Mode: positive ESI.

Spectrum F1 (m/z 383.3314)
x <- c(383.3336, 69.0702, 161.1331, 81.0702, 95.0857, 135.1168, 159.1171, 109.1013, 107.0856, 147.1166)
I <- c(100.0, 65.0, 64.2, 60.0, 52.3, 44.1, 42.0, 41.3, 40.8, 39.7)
Composition C27H43O+; not identified further. Class: Steroids and steroid derivatives. Estimated probability 0.99. RT 301 s.
Chance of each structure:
CC(C)=CCC=C(C)C1CCC2C3CC=C4CC(O)CCC4(C)C3CCC12C as [M+H]+: 0.19
CC(C)=CCC(O)C(C)C1CCC2C3CC=C4CC(O)CCC4(C)C3CCC12C as [M+H-H2O]+: 0.07
CC(C=CC1CC1C)C1CCC2C3CCC4=CC(O)CCC4(C)C3CCC12C as [M+H]+: 0.06
something else: 0.68
Assigned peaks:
69.0702: C5H9+
81.0702: C6H9+
95.0857: C7H11+
107.0856: C8H11+
109.1013: C8H13+
147.1166: C11H15+
159.1171: C12H15+
161.1331: C12H17+
383.3336: precursor

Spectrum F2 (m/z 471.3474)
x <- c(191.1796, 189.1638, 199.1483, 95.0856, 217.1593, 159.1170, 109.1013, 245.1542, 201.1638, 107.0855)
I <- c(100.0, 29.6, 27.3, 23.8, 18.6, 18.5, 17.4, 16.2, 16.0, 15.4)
C30H47O4+; most likely C30H46O4 as [M+H]+. No structure assigned. Class: Prenol lipids. Estimated probability 0.94. RT 301 s.
Assigned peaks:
95.0856: C7H11+
107.0855: C8H11+
109.1013: C8H13+
159.1170: C12H15+
189.1638: C14H21+
191.1796: C14H23+
199.1483: C15H19+
201.1638: C15H21+
217.1593: C15H21O+
245.1542: C16H21O2+

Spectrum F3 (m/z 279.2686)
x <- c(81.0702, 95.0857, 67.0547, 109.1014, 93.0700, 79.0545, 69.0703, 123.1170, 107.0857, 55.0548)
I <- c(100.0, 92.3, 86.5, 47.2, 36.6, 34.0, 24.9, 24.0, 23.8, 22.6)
Composition C19H35O+; not identified further. Estimated probability 1.00. RT 302 s.
Assigned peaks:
55.0548: C4H7+
67.0547: C5H7+
69.0703: C5H9+
79.0545: C6H7+
81.0702: C6H9+
93.0700: C7H9+
95.0857: C7H11+
107.0857: C8H11+
109.1014: C8H13+
123.1170: C9H15+

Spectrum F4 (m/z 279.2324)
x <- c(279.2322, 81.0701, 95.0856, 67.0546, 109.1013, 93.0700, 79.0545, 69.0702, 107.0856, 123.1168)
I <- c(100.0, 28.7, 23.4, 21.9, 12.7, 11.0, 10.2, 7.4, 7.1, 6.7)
Composition C18H31O2+; not identified further. Class: Fatty Acyls. Estimated probability 1.00. RT 302 s.
Assigned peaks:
67.0546: C5H7+
69.0702: C5H9+
79.0545: C6H7+
81.0701: C6H9+
93.0700: C7H9+
95.0856: C7H11+
107.0856: C8H11+
109.1013: C8H13+
123.1168: C9H15+
279.2322: precursor

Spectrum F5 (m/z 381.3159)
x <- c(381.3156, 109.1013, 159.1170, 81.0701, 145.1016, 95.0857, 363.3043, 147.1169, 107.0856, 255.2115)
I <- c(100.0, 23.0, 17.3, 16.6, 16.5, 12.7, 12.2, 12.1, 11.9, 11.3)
Level 3: related to the [M+H-H2O]+ ion of 24-oxocholesterol (LMST01010133), CC(C)C(=O)CCC(C)C1CCC2C3CC=C4CC(O)CCC4(C)C3CCC12C, with -H2 (-2.0157 Da). Ion formula C27H41O+. The scaffold is a hypothesis. RT 304 s.
Assigned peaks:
81.0701: C6H9+
95.0857: C7H11+
107.0856: C8H11+
109.1013: C8H13+
145.1016: C11H13+
147.1169: C11H15+
159.1170: C12H15+
255.2115: C19H27+
363.3043: C27H39+ loss of H2O
381.3156: precursor

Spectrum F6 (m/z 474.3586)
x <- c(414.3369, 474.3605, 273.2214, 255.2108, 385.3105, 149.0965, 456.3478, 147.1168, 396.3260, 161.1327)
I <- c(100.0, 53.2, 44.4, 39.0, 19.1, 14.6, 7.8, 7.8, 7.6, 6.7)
Composition C29H48NO4+; not identified further. Class: Steroids and steroid derivatives. Estimated probability 1.00. RT 304 s.
Assigned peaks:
147.1168: C11H15+
149.0965: C10H13O+
161.1327: C12H17+
255.2108: C19H27+
273.2214: C19H29O+
385.3105: C26H41O2+ loss of C3H7NO2
396.3260: C27H42NO+ loss of C2H6O3
414.3369: C27H44NO2+ loss of C2H4O2
456.3478: C29H46NO3+ loss of H2O
474.3605: precursor

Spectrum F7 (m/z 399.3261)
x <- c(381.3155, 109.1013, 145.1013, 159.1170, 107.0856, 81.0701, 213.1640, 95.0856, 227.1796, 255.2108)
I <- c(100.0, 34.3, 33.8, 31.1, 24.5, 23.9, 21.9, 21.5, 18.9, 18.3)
Composition C27H43O2+; not identified further. Class: Steroids and steroid derivatives. Estimated probability 1.00. RT 304 s.
Assigned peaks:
81.0701: C6H9+
95.0856: C7H11+
107.0856: C8H11+
109.1013: C8H13+
145.1013: C11H13+
159.1170: C12H15+
213.1640: C16H21+
227.1796: C17H23+
255.2108: C19H27+
381.3155: C27H41O+ loss of H2O

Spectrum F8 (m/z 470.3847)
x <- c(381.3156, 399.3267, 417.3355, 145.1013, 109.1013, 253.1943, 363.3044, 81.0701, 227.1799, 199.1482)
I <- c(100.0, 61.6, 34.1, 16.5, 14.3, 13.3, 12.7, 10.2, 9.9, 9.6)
C27H52NO5+; most likely C27H48O5 as [M+NH4]+. No structure assigned. Class: Steroids and steroid derivatives. Estimated probability 0.97. RT 305 s.
Chance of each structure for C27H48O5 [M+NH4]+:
5beta-Bufol, CC(CCCC(C)(O)CO)C1CCC2C3C(O)CC4CC(O)CCC4(C)C3CC(O)C12C: 0.09
5alpha-cholestan-3beta,6alpha,8beta,15alpha,24S-triol, CC(C)C(O)CCC(C)C1CC(O)C2C1(C)CCC1C3(C)CCC(O)CC3C(O)CC12O: 0.06
something else: 0.85
Assigned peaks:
81.0701: C6H9+
109.1013: C8H13+
145.1013: C11H13+
199.1482: C15H19+
227.1799: C17H23+
381.3156: C27H41O+ loss of H11NO4
399.3267: C27H43O2+ loss of H9NO3
417.3355: C27H45O3+ loss of 2 H2O + NH3

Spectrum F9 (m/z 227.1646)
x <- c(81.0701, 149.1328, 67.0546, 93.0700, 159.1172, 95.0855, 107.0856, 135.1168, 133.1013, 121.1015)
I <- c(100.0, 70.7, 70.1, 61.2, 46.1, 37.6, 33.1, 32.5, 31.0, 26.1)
Composition C13H23O3+; not identified further. Class: Fatty Acyls. Estimated probability 1.00. RT 307 s.
Assigned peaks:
67.0546: C5H7+
81.0701: C6H9+
93.0700: C7H9+
95.0855: C7H11+
107.0856: C8H11+
133.1013: C10H13+ loss of C3H10O3
149.1328: C11H17+ loss of C2H6O3
159.1172: C12H15+ loss of CH8O3

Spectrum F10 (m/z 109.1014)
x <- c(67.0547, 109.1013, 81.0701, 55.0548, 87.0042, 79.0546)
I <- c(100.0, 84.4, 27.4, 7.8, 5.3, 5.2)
Composition C8H13+; not identified further. Estimated probability 1.00. RT 307 s.
Assigned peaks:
55.0548: C4H7+ loss of C4H6
67.0547: C5H7+ loss of C3H6
79.0546: C6H7+ loss of C2H6
81.0701: C6H9+ loss of C2H4
109.1013: precursor

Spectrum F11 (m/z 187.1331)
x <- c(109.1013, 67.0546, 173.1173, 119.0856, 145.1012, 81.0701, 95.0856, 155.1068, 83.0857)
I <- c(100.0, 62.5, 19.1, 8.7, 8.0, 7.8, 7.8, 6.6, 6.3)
C10H19O3+; most likely C10H18O3 as [M+H]+. No structure assigned. Estimated probability 0.99. RT 308 s.
Chance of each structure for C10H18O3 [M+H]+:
Methyl 9-oxononanoate, COC(=O)CCCCCCCC=O: 0.18
something else: 0.82
Assigned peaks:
67.0546: C5H7+
81.0701: C6H9+
83.0857: C6H11+
95.0856: C7H11+ loss of C3H8O3
109.1013: C8H13+ loss of C2H6O3
119.0856: C9H11+ loss of CH8O3
155.1068: C9H15O2+ loss of CH4O
173.1173: C9H17O3+ loss of CH2

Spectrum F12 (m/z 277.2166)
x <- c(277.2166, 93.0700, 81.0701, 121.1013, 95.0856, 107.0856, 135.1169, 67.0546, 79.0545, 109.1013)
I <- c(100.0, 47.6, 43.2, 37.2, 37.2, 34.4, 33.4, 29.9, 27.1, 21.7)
Composition C18H29O2+; not identified further. Estimated probability 1.00. RT 310 s.
Assigned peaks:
67.0546: C5H7+
79.0545: C6H7+
81.0701: C6H9+
93.0700: C7H9+
95.0856: C7H11+
107.0856: C8H11+
109.1013: C8H13+
277.2166: precursor

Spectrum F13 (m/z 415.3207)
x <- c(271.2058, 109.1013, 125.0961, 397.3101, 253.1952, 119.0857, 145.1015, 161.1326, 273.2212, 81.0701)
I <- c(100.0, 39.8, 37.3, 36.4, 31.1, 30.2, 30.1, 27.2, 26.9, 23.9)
Composition C27H43O3+; not identified further. Estimated probability 1.00. RT 311 s.
Chance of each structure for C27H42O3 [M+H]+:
Pseudodiosgenin, CC1=C(CCC(C)CO)OC2CC3C4CC=C5CC(O)CCC5(C)C4CCC3(C)C12: 0.05
CC1CCC2(OC1)OC1CC3C4CC=C5CC(O)CCC5(C)C4CCC3C1(C)C2C: 0.05
something else: 0.90
Assigned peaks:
81.0701: C6H9+
109.1013: C8H13+
119.0857: C9H11+
125.0961: C8H13O+
145.1015: C11H13+
161.1326: C12H17+
253.1952: C19H25+
271.2058: C19H27O+
273.2212: C19H29O+
397.3101: C27H41O2+ loss of H2O

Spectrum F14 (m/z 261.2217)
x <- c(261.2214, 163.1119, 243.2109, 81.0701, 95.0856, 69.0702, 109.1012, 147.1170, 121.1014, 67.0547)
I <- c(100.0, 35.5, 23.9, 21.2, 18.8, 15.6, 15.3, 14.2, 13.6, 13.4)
Composition C18H29O+; not identified further. Estimated probability 1.00. RT 315 s.
Assigned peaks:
67.0547: C5H7+
69.0702: C5H9+
81.0701: C6H9+
95.0856: C7H11+
109.1012: C8H13+
147.1170: C11H15+
163.1119: C11H15O+ loss of C7H14
243.2109: C18H27+ loss of H2O
261.2214: precursor

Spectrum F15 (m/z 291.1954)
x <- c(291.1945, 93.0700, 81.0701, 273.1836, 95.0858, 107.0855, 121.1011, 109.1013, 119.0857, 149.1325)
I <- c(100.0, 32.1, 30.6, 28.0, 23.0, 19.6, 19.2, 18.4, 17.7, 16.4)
Composition C18H27O3+; not identified further. Estimated probability 1.00. RT 315 s.
Assigned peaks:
81.0701: C6H9+
93.0700: C7H9+
95.0858: C7H11+
107.0855: C8H11+
109.1013: C8H13+
119.0857: C9H11+
149.1325: C11H17+
291.1945: precursor

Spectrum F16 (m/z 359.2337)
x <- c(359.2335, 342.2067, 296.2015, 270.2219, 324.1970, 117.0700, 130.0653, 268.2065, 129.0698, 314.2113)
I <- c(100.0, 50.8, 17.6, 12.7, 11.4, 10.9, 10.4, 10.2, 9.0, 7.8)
Ion formula probably C21H31N2O3+. Estimated probability 0.85. RT 315 s.
Assigned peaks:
117.0700: C9H9+
129.0698: C10H9+
130.0653: C9H8N+
268.2065: C19H26N+ loss of C2H5NO3
270.2219: C19H28N+ loss of C2H3NO3
296.2015: C20H26NO+ loss of CH5NO2
314.2113: C20H28NO2+ loss of CH3NO
324.1970: C21H26NO2+ loss of H2O + NH3
342.2067: C21H28NO3+ loss of NH3
359.2335: precursor

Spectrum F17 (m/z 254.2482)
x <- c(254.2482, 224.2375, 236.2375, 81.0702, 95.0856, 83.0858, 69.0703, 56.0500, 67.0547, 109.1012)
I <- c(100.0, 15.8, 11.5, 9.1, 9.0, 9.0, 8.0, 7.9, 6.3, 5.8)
Composition C16H32NO+; not identified further. Estimated probability 1.00. RT 316 s.
Assigned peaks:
56.0500: C3H6N+
67.0547: C5H7+
69.0703: C5H9+
81.0702: C6H9+
83.0858: C6H11+
95.0856: C7H11+
109.1012: C8H13+
224.2375: C15H30N+ loss of CH2O
236.2375: C16H30N+ loss of H2O
254.2482: precursor

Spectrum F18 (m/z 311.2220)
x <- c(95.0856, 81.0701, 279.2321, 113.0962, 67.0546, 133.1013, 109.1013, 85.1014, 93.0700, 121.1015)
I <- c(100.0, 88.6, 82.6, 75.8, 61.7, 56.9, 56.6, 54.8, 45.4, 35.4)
Composition C18H31O4+; not identified further. Estimated probability 1.00. RT 317 s.
Assigned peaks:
67.0546: C5H7+
81.0701: C6H9+
85.1014: C6H13+
93.0700: C7H9+
95.0856: C7H11+
109.1013: C8H13+
113.0962: C7H13O+
133.1013: C10H13+

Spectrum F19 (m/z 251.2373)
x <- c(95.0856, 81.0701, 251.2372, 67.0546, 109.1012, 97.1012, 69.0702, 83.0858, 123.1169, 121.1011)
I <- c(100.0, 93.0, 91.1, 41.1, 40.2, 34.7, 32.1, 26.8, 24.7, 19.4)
Composition C17H31O+; not identified further. Estimated probability 1.00. RT 317 s.
Assigned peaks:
67.0546: C5H7+
69.0702: C5H9+
81.0701: C6H9+
83.0858: C6H11+
95.0856: C7H11+
97.1012: C7H13+
109.1012: C8H13+
123.1169: C9H15+
251.2372: precursor

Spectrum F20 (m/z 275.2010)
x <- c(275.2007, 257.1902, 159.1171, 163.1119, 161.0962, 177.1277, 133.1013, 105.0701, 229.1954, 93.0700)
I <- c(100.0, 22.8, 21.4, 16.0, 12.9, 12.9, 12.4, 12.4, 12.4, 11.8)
Composition C18H27O2+; not identified further. Estimated probability 1.00. RT 318 s.
Assigned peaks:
93.0700: C7H9+
105.0701: C8H9+
133.1013: C10H13+
159.1171: C12H15+
161.0962: C11H13O+
163.1119: C11H15O+
177.1277: C12H17O+ loss of C6H10O
229.1954: C17H25+ loss of CH2O2
257.1902: C18H25O+ loss of H2O
275.2007: precursor

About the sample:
Source given for the study: environmental samples
Mass spectrometer: Q Exactive
Study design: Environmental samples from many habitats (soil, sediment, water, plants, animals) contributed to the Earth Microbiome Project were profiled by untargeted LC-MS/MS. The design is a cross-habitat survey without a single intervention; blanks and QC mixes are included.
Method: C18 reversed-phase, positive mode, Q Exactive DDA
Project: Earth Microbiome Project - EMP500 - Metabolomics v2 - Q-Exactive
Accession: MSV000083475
